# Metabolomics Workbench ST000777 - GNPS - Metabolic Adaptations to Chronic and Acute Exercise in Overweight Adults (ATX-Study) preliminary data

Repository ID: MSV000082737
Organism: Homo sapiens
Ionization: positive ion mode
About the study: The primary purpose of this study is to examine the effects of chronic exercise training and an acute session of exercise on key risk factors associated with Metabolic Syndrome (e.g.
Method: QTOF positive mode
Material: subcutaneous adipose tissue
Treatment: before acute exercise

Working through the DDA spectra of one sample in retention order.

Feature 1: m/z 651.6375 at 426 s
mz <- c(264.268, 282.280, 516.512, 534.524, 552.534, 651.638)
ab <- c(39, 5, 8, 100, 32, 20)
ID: [M+NH4]+ of Cer 41:2;O2, C41H79NO3.
Peak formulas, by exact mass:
  651.638: C41H83N2O3+ precursor
  552.534: C35H70NO3+ (loss of C6H13N)
  534.524: C35H68NO2+ (loss of C6H15NO)
  282.280: C18H36NO+
  264.268: C18H34N+

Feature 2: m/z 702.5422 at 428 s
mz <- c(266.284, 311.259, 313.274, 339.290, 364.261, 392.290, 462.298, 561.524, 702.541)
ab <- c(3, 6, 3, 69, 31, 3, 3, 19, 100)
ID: C39H77NO7P+; most likely C39H76NO7P as [M+H]+. No structure assigned. Class: Glycerophospholipids.
Peak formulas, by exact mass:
  702.541: C39H77NO7P+ precursor
  561.524: C37H69O3+ (loss of C2H8NO4P)
  462.298: C23H45NO6P+
  339.290: C21H39O3+
  313.274: C19H37O3+
  311.259: C19H35O3+
  266.284: C18H36N+

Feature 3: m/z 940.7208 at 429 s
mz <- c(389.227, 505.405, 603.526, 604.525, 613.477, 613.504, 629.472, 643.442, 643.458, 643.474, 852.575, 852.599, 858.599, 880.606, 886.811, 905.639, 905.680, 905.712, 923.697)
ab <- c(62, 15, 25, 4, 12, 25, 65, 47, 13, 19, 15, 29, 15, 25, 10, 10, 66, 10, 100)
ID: Unknown.

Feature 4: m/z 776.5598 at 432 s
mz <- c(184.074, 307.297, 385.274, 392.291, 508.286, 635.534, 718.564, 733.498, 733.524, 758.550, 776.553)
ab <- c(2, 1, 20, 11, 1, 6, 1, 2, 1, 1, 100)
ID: Level 4: C45H79NO7P+.
Peak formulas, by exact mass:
  776.553: C45H79NO7P+ precursor
  758.550: C45H77NO6P+ (loss of H2O)
  392.291: C20H43NO4P+
  184.074: C5H15NO4P+

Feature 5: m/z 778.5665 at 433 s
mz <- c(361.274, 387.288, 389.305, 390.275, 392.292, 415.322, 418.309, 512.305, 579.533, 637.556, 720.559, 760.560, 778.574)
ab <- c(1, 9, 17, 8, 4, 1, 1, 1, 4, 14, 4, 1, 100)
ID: Ion formula C45H81NO7P+; adduct and structure open. Class: Glycerophospholipids.
Peak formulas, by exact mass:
  778.574: C45H81NO7P+ precursor
  760.560: C45H79NO6P+ (loss of H2O)
  637.556: C43H73O3+ (loss of C2H8NO4P)
  579.533: C37H71O4+ (loss of C8H10NO3P)
  415.322: C27H43O3+
  392.292: C20H43NO4P+
  390.275: C20H41NO4P+
  389.305: C25H41O3+
  387.288: C25H39O3+
  361.274: C23H37O3+

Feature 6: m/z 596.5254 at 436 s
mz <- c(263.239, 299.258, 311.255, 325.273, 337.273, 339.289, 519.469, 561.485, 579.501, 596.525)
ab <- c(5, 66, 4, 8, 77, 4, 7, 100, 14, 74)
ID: [M+NH4]+ of DG 15:0_18:2, C36H66O5 (rule-based lipid annotation).
Peak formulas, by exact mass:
  596.525: C36H70NO5+ precursor
  579.501: C36H67O5+ (loss of NH3)
  561.485: C36H65O4+ (loss of H2O + NH3)
  339.289: C21H39O3+
  337.273: C21H37O3+
  325.273: C20H37O3+
  299.258: C18H35O3+

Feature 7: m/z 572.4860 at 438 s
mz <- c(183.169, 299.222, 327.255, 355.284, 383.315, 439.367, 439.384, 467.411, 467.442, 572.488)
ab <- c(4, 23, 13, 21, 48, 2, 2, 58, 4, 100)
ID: Lipid: TG 30:0 (C33H62O6, [M+NH4]+). Only the total of carbons and double bonds is known.
Peak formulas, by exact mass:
  572.488: C33H66NO6+ precursor
  467.411: C29H55O4+ (loss of C4H11NO2)
  383.315: C23H43O4+ (loss of C10H23NO2)
  355.284: C21H39O4+
  327.255: C19H35O4+
  299.222: C17H31O4+

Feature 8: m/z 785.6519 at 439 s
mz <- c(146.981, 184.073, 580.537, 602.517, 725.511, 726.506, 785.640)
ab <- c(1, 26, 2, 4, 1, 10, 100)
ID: [M+H]+ of SM 40:2;O2, C45H89N2O6P.
Peak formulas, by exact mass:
  184.073: C5H15NO4P+

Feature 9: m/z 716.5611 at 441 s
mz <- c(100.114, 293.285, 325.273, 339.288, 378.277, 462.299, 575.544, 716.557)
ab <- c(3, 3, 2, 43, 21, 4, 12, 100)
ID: C40H79NO7P+; most likely C40H78NO7P as [M+H]+. No structure assigned. Class: Glycerophospholipids.
Peak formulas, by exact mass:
  716.557: C40H79NO7P+ precursor
  575.544: C38H71O3+ (loss of C2H8NO4P)
  462.299: C23H45NO6P+
  339.288: C21H39O3+
  325.273: C20H37O3+
  293.285: C20H37O+

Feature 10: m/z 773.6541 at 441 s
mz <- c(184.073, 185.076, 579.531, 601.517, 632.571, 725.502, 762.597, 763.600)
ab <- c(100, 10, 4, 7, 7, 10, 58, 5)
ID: [M+H]+ of SM 39:1;O2, C44H89N2O6P (rule-based lipid annotation). Only the total of carbons and double bonds is known.
Peak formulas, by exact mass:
  184.073: C5H15NO4P+

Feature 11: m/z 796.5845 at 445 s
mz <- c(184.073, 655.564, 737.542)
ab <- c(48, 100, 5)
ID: Ion formula C45H83NO8P+; adduct and structure open. Class: Glycerophospholipids.
Peak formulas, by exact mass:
  655.564: C43H75O4+ (loss of C2H8NO4P)
  184.073: C5H15NO4P+

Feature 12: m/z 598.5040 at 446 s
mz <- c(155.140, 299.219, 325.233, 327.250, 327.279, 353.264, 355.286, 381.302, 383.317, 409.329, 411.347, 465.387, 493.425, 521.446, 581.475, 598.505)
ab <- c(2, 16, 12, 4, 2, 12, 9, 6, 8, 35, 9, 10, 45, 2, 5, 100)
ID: Lipid: TG 32:1 (C35H64O6, [M+NH4]+).
Peak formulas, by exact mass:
  598.505: C35H68NO6+ precursor
  581.475: C35H65O6+ (loss of NH3)
  493.425: C31H57O4+ (loss of C4H11NO2)
  411.347: C25H47O4+ (loss of C10H21NO2)
  409.329: C25H45O4+ (loss of C10H23NO2)
  383.317: C23H43O4+
  381.302: C23H41O4+
  355.286: C21H39O4+

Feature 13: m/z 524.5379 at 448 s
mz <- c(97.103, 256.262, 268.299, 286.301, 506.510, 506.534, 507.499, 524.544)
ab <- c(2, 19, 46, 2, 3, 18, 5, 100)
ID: C34H70NO2+; most likely C34H69NO2 as [M+H]+. No structure assigned.
Peak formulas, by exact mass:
  524.544: C34H70NO2+ precursor
  268.299: C18H38N+
  256.262: C16H34NO+
Chance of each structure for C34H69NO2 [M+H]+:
  N-[(2S,3R)-3-hydroxyoctadecan-2-yl]hexadecanamide, CCCCCCCCCCCCCCCC(=O)NC(C)C(O)CCCCCCCCCCCCCCC (30%)
  other (70%)

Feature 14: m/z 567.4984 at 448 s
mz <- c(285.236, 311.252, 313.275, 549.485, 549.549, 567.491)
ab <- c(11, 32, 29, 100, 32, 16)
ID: C35H67O5+; most likely C35H66O5 as [M+H]+. No structure assigned. Class: Glycerolipids.
Peak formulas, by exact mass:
  549.485: C35H65O4+ (loss of H2O)
  313.275: C19H37O3+

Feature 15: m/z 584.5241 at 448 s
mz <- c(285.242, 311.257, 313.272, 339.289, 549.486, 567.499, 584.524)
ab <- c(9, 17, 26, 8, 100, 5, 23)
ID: DG 32:1, C35H66O5, [M+NH4]+; diacylglycerol by its class-specific fragments. Only the total of carbons and double bonds is known.
Peak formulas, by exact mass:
  584.524: C35H70NO5+ precursor
  567.499: C35H67O5+ (loss of NH3)
  549.486: C35H65O4+ (loss of H2O + NH3)
  339.289: C21H39O3+
  313.272: C19H37O3+
  311.257: C19H35O3+
  285.242: C17H33O3+

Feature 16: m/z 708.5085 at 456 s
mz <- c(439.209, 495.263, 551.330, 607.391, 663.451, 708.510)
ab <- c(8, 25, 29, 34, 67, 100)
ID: Not annotated.

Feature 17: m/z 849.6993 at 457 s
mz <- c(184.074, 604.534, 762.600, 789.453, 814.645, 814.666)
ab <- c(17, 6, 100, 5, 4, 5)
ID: Ion formula C47H98N2O8P+; adduct and structure open.
Peak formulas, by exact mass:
  814.666: C47H93NO7P+ (loss of H2O + NH3)
  762.600: C42H85NO8P+ (loss of C5H13N)
  184.074: C5H15NO4P+

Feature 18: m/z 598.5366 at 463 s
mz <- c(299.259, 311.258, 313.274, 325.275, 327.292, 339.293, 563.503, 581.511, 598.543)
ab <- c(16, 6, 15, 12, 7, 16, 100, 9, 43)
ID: C36H72NO5+; most likely C36H68O5 as [M+NH4]+. No structure assigned. Class: Glycerolipids.
Peak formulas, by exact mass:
  598.543: C36H72NO5+ precursor
  581.511: C36H69O5+ (loss of NH3)
  563.503: C36H67O4+ (loss of H2O + NH3)
  325.275: C20H37O3+
  313.274: C19H37O3+
  311.258: C19H35O3+
  299.259: C18H35O3+

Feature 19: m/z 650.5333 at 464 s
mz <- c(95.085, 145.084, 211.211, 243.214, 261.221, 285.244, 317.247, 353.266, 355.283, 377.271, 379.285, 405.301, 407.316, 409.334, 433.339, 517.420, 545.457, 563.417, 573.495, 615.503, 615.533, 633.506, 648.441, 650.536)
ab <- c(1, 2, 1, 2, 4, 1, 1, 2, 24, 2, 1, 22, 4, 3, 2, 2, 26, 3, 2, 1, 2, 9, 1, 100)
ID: C39H72NO6+; most likely C39H68O6 as [M+NH4]+. No structure assigned. Class: Glycerolipids.
Peak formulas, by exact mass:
  650.536: C39H72NO6+ precursor
  633.506: C39H69O6+ (loss of NH3)
  545.457: C35H61O4+ (loss of C4H11NO2)
  407.316: C25H43O4+
  405.301: C25H41O4+
  379.285: C23H39O4+
  355.283: C21H39O4+
  317.247: C21H33O2+
  285.244: C17H33O3+
  261.221: C18H29O+
  95.085: C7H11+

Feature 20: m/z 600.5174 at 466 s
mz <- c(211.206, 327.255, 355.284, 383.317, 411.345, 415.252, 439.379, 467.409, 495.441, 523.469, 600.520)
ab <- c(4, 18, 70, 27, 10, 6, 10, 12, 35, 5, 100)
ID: Lipid: TG 32:0 (C35H66O6, [M+NH4]+).
Peak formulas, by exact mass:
  600.520: C35H70NO6+ precursor
  523.469: C33H63O4+ (loss of C2H7NO2)
  495.441: C31H59O4+ (loss of C4H11NO2)
  467.409: C29H55O4+ (loss of C6H15NO2)
  439.379: C27H51O4+ (loss of C8H19NO2)
  411.345: C25H47O4+ (loss of C10H23NO2)
  383.317: C23H43O4+
  355.284: C21H39O4+
  327.255: C19H35O4+
  211.206: C14H27O+

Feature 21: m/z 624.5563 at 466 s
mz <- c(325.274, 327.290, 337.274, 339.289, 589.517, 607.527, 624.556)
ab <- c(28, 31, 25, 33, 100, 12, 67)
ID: Fragments are those of a diacylglycerol. Mass fits DG 35:2, C38H70O5, as [M+NH4]+. Sum composition; the individual chains are not resolved.
Peak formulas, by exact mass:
  624.556: C38H74NO5+ precursor
  607.527: C38H71O5+ (loss of NH3)
  589.517: C38H69O4+ (loss of H2O + NH3)
  339.289: C21H39O3+
  337.274: C21H37O3+
  327.290: C20H39O3+
  325.274: C20H37O3+

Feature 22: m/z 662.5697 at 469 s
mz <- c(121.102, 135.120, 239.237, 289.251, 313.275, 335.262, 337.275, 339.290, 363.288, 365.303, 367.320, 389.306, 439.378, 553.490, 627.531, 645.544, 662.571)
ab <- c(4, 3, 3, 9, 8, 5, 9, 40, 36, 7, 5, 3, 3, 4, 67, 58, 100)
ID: Lipid: DG 18:1_20:3 (C41H72O5, [M+NH4]+). Chain lengths come from the fragments; sn-positions and double-bond positions are open.
Peak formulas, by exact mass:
  662.571: C41H76NO5+ precursor
  645.544: C41H73O5+ (loss of NH3)
  627.531: C41H71O4+ (loss of H2O + NH3)
  439.378: C27H51O4+
  389.306: C25H41O3+
  367.320: C23H43O3+
  365.303: C23H41O3+
  363.288: C23H39O3+
  339.290: C21H39O3+
  337.275: C21H37O3+
  313.275: C19H37O3+
  239.237: C16H31O+
  121.102: C9H13+
